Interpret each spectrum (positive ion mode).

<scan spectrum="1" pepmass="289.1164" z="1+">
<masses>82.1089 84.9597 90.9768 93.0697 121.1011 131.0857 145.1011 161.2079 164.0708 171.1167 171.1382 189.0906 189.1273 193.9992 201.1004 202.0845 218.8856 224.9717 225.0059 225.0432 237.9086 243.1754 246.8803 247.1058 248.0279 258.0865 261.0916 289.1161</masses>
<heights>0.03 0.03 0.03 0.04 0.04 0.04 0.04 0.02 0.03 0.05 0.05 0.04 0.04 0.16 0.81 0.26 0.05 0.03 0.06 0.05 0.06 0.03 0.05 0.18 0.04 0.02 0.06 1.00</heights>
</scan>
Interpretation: Ion C13H18N2NaO4+, likely [M+Na]+ of C13H18N2O4; structure open. Class: Carboxylic acids and derivatives. Energy setting: 30.
Assigned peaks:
93.0697 C7H9+
121.1011 C9H13+
131.0857 C10H11+
145.1011 C11H13+
189.0906 C12H13O2+
201.1004 C10H14N2NaO+ loss of C3H4O3
202.0845 C10H13NNaO2+ loss of C3H5NO2
247.1058 C11H16N2NaO3+ loss of C2H2O
289.1161 precursor

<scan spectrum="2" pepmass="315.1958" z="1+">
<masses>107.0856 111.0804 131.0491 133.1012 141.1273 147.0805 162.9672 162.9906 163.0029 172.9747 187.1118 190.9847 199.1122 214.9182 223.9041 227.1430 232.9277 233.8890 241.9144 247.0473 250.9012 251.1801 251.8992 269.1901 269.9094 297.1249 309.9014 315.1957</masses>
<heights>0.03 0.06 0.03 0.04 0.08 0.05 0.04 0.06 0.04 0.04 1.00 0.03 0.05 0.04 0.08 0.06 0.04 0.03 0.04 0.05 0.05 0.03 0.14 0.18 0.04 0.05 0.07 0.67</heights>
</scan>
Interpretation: Ion C20H27O3+, likely [M+H]+ of C20H26O3; structure open. Class: Prenol lipids. Energy setting: 25.
Structure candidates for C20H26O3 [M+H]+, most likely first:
CC(C)c1ccc2c(c1)C(=O)CC1C(C)(C(=O)O)CCCC21C, p=34%
CC(C)c1ccc2c(c1)C(=O)CC1C(C)(OC=O)CCCC21C, p=4%
something else, p=62%
Assigned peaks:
111.0804 C7H11O+
133.1012 C10H13+
141.1273 C9H17O+
147.0805 C10H11O+
187.1118 C13H15O+
199.1122 C14H15O+
227.1430 C16H19O+ loss of C4H8O2
269.1901 C19H25O+ loss of CH2O2
315.1957 precursor

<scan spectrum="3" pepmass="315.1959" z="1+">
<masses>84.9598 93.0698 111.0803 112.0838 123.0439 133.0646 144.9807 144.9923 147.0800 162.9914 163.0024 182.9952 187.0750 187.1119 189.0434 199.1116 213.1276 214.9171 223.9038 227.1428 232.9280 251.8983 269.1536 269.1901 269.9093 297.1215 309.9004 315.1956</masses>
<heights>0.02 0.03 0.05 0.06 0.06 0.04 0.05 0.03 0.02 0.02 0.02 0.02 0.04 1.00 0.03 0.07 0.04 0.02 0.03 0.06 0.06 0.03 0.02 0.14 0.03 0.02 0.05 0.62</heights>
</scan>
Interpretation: Ion C20H27O3+, likely [M+H]+ of C20H26O3; structure open. Class: Prenol lipids. Energy setting: 25.
Structure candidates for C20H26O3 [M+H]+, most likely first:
CC(C)c1ccc2c(c1)C(=O)CC1C(C)(C(=O)O)CCCC21C, p=34%
CC(C)c1ccc2c(c1)C(=O)CC1C(C)(OC=O)CCCC21C, p=4%
something else, p=62%
Assigned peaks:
111.0803 C7H11O+
123.0439 C7H7O2+
187.1119 C13H15O+
199.1116 C14H15O+
227.1428 C16H19O+ loss of C4H8O2
269.1901 C19H25O+ loss of CH2O2
315.1956 precursor

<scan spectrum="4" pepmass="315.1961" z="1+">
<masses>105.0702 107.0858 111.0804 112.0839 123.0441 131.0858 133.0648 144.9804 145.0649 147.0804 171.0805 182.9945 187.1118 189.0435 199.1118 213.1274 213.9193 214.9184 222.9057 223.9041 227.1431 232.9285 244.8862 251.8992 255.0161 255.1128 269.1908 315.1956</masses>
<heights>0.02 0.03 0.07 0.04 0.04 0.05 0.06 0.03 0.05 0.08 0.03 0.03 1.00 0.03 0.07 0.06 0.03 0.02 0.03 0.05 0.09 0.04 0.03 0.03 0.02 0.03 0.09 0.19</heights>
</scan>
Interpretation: Ion C20H27O3+, likely [M+H]+ of C20H26O3; structure open. Class: Prenol lipids. Energy setting: 30.
Structure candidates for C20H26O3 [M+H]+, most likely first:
CC(C)c1ccc2c(c1)C(=O)CC1C(C)(C(=O)O)CCCC21C, p=34%
CC(C)c1ccc2c(c1)C(=O)CC1C(C)(OC=O)CCCC21C, p=4%
something else, p=62%
Assigned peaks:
111.0804 C7H11O+
131.0858 C10H11+
133.0648 C9H9O+
145.0649 C10H9O+
147.0804 C10H11O+
187.1118 C13H15O+
199.1118 C14H15O+
213.1274 C15H17O+
227.1431 C16H19O+ loss of C4H8O2
269.1908 C19H25O+ loss of CH2O2
315.1956 precursor

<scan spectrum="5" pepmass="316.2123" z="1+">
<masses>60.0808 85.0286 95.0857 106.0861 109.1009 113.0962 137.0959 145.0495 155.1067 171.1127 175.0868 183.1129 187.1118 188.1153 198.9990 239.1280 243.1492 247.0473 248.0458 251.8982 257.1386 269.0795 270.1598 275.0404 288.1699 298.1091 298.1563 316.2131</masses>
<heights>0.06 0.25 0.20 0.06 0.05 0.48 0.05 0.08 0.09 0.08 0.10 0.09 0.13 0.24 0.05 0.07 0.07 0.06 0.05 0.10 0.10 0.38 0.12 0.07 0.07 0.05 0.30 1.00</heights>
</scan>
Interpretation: Fragments are those of a acylcarnitine. Mass fits CAR 9:1;O, C16H29NO5, as [M+H]+. Energy setting: 25.
Assigned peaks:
60.0808 C3H10N+
85.0286 C4H5O2+
95.0857 C7H11+
106.0861 C4H12NO2+
109.1009 C8H13+
113.0962 C7H13O+
137.0959 C9H13O+
145.0495 C6H9O4+
155.1067 C9H15O2+
187.1118 C13H15O+
239.1280 C13H19O4+ loss of C3H11NO
257.1386 C13H21O5+ loss of C3H9N
316.2131 precursor

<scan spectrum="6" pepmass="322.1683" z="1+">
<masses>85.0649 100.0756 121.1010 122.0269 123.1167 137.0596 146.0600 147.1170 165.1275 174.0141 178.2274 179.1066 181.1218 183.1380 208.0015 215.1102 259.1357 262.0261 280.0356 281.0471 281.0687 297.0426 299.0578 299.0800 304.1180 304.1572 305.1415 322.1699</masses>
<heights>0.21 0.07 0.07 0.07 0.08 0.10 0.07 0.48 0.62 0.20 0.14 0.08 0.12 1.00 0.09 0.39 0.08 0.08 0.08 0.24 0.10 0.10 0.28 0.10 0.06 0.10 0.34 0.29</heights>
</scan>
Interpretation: The ion is C14H28NO5S+. Class: Carboxylic acids and derivatives. Energy setting: 20.
Assigned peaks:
85.0649 C5H9O+
100.0756 C5H10NO+
121.1010 C9H13+
122.0269 C3H8NO2S+
123.1167 C9H15+
137.0596 C8H9O2+
146.0600 C9H8NO+
147.1170 C11H15+
165.1275 C11H17O+
179.1066 C11H15O2+
181.1218 C11H17O2+
183.1380 C11H19O2+
215.1102 C11H19O2S+
259.1357 C13H23O3S+ loss of CH5NO2
305.1415 C14H25O5S+ loss of NH3
322.1699 precursor

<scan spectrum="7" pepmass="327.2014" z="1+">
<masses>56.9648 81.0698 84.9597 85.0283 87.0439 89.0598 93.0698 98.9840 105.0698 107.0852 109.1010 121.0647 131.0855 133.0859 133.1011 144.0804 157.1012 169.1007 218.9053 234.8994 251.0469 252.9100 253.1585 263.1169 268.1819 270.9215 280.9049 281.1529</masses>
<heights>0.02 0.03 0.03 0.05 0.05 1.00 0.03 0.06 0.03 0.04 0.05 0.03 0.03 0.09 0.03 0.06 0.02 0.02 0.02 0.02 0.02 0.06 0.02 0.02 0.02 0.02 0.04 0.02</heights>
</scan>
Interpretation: [M+H]+ of C14H30O8: heptaethylene glycol, OCCOCCOCCOCCOCCOCCOCCO. Class: Organooxygen compounds. Energy setting: 40.
Structure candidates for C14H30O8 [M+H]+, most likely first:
heptaethylene glycol, OCCOCCOCCOCCOCCOCCOCCO, p=94%
something else, p=6%
Assigned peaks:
85.0283 C4H5O2+
87.0439 C4H7O2+
89.0598 C4H9O2+ (*CCOCCO)
107.0852 C8H11+
109.1010 C8H13+
133.0859 C6H13O3+ (*CCOCCOCCO)

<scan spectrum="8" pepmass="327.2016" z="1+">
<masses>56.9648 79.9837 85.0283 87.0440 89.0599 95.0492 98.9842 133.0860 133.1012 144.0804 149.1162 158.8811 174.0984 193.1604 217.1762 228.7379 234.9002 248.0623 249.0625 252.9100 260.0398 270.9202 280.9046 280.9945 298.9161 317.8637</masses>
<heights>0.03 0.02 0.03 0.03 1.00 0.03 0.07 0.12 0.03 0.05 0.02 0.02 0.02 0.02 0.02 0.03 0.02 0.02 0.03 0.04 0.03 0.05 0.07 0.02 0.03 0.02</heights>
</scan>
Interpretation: [M+H]+ of C14H30O8: heptaethylene glycol, OCCOCCOCCOCCOCCOCCOCCO. Class: Organooxygen compounds. Energy setting: 40.
Structure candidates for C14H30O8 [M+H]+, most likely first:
heptaethylene glycol, OCCOCCOCCOCCOCCOCCOCCO, p=95%
something else, p=5%
Assigned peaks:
89.0599 C4H9O2+ (*CCOCCO)
133.0860 C6H13O3+ (*CCOCCOCCO)

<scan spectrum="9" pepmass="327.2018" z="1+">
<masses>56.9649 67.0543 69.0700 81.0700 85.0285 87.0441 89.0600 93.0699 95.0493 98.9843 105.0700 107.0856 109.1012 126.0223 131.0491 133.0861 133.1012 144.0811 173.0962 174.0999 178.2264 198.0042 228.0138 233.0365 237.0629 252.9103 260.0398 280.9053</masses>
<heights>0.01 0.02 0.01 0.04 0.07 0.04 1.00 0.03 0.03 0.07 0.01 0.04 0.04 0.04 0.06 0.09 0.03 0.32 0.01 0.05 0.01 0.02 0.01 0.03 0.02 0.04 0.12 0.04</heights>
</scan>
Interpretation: [M+H]+ of C14H30O8: heptaethylene glycol, OCCOCCOCCOCCOCCOCCOCCO. Class: Organooxygen compounds. Energy setting: 40.
Structure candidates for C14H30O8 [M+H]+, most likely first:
heptaethylene glycol, OCCOCCOCCOCCOCCOCCOCCO, p=93%
something else, p=7%
Assigned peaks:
81.0700 C6H9+
85.0285 C4H5O2+
87.0441 C4H7O2+
89.0600 C4H9O2+ (*CCOCCO)
131.0491 C9H7O+
133.0861 C6H13O3+ (*CCOCCOCCO)

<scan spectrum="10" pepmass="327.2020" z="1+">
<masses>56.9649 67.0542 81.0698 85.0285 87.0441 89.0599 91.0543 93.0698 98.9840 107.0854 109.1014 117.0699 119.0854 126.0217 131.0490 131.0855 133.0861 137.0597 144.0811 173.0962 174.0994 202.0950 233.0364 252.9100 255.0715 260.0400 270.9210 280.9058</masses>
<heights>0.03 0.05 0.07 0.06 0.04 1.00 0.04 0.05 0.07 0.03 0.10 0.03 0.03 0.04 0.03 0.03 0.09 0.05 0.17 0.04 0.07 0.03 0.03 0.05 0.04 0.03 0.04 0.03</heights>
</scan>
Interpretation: [M+H]+ of C14H30O8: heptaethylene glycol, OCCOCCOCCOCCOCCOCCOCCO. Class: Organooxygen compounds. Energy setting: 40.
Structure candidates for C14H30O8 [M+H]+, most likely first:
heptaethylene glycol, OCCOCCOCCOCCOCCOCCOCCO, p=100%
something else, p=0%
Assigned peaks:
67.0542 C5H7+
81.0698 C6H9+
85.0285 C4H5O2+
89.0599 C4H9O2+ (*CCOCCO)
91.0543 C7H7+
93.0698 C7H9+
109.1014 C8H13+
133.0861 C6H13O3+ (*CCOCCOCCO)
137.0597 C8H9O2+

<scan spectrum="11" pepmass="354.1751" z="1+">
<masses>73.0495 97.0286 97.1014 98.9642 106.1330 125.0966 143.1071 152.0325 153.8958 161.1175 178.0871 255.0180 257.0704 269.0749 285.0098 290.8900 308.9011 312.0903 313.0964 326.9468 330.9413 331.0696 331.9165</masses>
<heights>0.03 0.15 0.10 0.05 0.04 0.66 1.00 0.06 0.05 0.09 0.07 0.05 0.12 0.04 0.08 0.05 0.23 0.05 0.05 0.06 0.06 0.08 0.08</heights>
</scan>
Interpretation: Ion C14H28NO9+, likely [M+NH4]+ of C14H24O9; structure open. Energy setting: 20.
Assigned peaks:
97.0286 C5H5O2+
97.1014 C7H13+
125.0966 C8H13O+
143.1071 C8H15O2+
161.1175 C8H17O3+
178.0871 C10H12NO2+

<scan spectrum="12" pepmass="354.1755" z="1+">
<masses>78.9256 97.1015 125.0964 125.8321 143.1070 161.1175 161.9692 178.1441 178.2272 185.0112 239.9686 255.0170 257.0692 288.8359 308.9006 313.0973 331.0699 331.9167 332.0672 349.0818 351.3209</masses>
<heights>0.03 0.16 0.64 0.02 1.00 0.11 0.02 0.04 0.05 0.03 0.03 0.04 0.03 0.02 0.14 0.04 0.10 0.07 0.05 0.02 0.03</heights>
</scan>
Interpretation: Ion C14H28NO9+, likely [M+NH4]+ of C14H24O9; structure open. Energy setting: 20.
Assigned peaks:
97.1015 C7H13+
125.0964 C8H13O+
143.1070 C8H15O2+
161.1175 C8H17O3+
178.1441 C8H20NO3+

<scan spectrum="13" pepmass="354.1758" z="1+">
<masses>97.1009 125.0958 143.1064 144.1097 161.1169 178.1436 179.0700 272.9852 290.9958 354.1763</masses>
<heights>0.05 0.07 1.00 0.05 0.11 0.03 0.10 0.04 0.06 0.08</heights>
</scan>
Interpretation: Ion C14H28NO9+, likely [M+NH4]+ of C14H24O9; structure open. Energy setting: 10.
Assigned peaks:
97.1009 C7H13+
125.0958 C8H13O+
143.1064 C8H15O2+
161.1169 C8H17O3+
179.0700 C10H11O3+
354.1763 precursor

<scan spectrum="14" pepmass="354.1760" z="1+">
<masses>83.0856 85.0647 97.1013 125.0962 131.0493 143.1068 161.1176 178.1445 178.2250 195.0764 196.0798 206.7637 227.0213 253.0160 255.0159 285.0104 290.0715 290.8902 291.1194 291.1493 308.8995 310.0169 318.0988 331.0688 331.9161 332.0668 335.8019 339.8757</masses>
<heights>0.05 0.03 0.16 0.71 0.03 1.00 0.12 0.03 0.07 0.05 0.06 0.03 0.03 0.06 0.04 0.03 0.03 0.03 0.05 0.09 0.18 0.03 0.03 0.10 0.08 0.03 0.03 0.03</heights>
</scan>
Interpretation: Ion C14H28NO9+, likely [M+NH4]+ of C14H24O9; structure open. Energy setting: 20.
Assigned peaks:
83.0856 C6H11+
97.1013 C7H13+
125.0962 C8H13O+
143.1068 C8H15O2+
161.1176 C8H17O3+

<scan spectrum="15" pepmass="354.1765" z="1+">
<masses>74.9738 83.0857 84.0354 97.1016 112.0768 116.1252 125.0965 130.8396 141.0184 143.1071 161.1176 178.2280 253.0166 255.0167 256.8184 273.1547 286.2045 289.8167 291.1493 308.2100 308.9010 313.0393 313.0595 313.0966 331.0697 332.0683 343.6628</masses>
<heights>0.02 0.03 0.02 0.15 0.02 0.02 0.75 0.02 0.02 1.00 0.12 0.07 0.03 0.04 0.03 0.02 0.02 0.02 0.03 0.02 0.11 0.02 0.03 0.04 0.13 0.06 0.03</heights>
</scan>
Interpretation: Ion C14H28NO9+, likely [M+NH4]+ of C14H24O9; structure open. Energy setting: 20.
Assigned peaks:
97.1016 C7H13+
125.0965 C8H13O+
143.1071 C8H15O2+
161.1176 C8H17O3+

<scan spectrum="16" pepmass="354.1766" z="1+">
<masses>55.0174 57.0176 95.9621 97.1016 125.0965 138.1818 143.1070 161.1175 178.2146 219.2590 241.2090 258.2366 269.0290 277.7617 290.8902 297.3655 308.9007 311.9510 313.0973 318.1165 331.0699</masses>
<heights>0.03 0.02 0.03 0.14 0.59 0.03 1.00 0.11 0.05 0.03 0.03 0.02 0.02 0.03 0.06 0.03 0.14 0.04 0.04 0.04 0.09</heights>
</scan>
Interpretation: Ion C14H28NO9+, likely [M+NH4]+ of C14H24O9; structure open. Energy setting: 20.
Assigned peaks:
97.1016 C7H13+
125.0965 C8H13O+
143.1070 C8H15O2+
161.1175 C8H17O3+

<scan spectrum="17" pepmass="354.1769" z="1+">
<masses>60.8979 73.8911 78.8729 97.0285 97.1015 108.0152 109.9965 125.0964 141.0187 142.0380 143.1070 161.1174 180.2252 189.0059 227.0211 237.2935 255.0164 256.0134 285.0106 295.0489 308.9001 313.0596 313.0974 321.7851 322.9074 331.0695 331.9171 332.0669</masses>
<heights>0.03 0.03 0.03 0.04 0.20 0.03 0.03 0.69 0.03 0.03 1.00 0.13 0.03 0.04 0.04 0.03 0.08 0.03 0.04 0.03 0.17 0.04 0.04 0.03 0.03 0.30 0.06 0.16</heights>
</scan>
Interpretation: Ion C14H28NO9+, likely [M+NH4]+ of C14H24O9; structure open. Energy setting: 20.
Assigned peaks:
97.1015 C7H13+
125.0964 C8H13O+
143.1070 C8H15O2+
161.1174 C8H17O3+

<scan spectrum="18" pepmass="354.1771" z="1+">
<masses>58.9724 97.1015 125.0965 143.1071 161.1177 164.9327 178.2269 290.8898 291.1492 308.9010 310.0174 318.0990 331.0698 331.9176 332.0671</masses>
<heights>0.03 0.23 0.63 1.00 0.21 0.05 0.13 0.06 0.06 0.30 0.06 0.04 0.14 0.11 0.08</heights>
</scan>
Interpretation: Ion C14H28NO9+, likely [M+NH4]+ of C14H24O9; structure open. Energy setting: 20.
Assigned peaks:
97.1015 C7H13+
125.0965 C8H13O+
143.1071 C8H15O2+
161.1177 C8H17O3+

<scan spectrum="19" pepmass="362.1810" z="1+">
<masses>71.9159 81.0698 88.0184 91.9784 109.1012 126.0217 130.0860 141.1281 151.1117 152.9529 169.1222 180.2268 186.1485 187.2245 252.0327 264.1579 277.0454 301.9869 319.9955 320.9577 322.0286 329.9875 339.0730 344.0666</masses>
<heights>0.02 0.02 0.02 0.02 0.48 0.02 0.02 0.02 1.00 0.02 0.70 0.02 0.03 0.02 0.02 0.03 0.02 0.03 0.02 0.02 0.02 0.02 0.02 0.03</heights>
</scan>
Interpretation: Ion C16H28NO8+, likely [M+NH4]+ of C16H24O8; structure open. Energy setting: 20.
Assigned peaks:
109.1012 C8H13+
151.1117 C10H15O+
169.1222 C10H17O2+

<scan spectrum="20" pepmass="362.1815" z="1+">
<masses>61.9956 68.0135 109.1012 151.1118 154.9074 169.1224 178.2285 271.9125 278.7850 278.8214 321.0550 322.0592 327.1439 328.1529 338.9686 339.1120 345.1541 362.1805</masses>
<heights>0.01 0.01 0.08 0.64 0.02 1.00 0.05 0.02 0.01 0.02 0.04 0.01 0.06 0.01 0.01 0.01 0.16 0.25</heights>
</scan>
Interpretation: Ion C16H28NO8+, likely [M+NH4]+ of C16H24O8; structure open. Energy setting: 10.
Assigned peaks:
109.1012 C8H13+
151.1118 C10H15O+
169.1224 C10H17O2+
327.1439 C16H23O7+ loss of H2O + NH3
345.1541 C16H25O8+ loss of NH3
362.1805 precursor

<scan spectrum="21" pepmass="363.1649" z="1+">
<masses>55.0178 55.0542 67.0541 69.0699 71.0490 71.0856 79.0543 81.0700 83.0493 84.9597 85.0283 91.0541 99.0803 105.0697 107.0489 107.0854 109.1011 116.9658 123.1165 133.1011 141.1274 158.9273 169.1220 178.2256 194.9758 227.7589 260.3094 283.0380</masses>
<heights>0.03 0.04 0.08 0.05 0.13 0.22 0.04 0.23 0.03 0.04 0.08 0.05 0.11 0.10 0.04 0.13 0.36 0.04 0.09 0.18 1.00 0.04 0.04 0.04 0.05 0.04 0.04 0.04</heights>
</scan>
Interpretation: Ion C16H27O9+, likely [M+H]+ of C16H26O9; structure open. Energy setting: 50.
Assigned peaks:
67.0541 C5H7+
69.0699 C5H9+
71.0490 C4H7O+
71.0856 C5H11+
81.0700 C6H9+
85.0283 C4H5O2+
91.0541 C7H7+
99.0803 C6H11O+
105.0697 C8H9+
107.0854 C8H11+
109.1011 C8H13+
123.1165 C9H15+
133.1011 C10H13+
141.1274 C9H17O+

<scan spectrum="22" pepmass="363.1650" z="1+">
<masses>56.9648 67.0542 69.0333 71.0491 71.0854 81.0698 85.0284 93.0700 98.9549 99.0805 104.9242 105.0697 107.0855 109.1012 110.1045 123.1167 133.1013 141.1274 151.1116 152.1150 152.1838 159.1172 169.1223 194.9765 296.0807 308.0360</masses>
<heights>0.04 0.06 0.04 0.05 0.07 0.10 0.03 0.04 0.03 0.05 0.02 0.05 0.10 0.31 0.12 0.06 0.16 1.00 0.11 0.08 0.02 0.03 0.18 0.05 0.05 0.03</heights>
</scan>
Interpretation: Ion C16H27O9+, likely [M+H]+ of C16H26O9; structure open. Energy setting: 40.
Assigned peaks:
67.0542 C5H7+
71.0491 C4H7O+
71.0854 C5H11+
81.0698 C6H9+
93.0700 C7H9+
99.0805 C6H11O+
105.0697 C8H9+
107.0855 C8H11+
109.1012 C8H13+
123.1167 C9H15+
133.1013 C10H13+
141.1274 C9H17O+
151.1116 C10H15O+
169.1223 C10H17O2+
194.9765 C4H3O9+

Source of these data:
Study organism: Homo sapiens
Study: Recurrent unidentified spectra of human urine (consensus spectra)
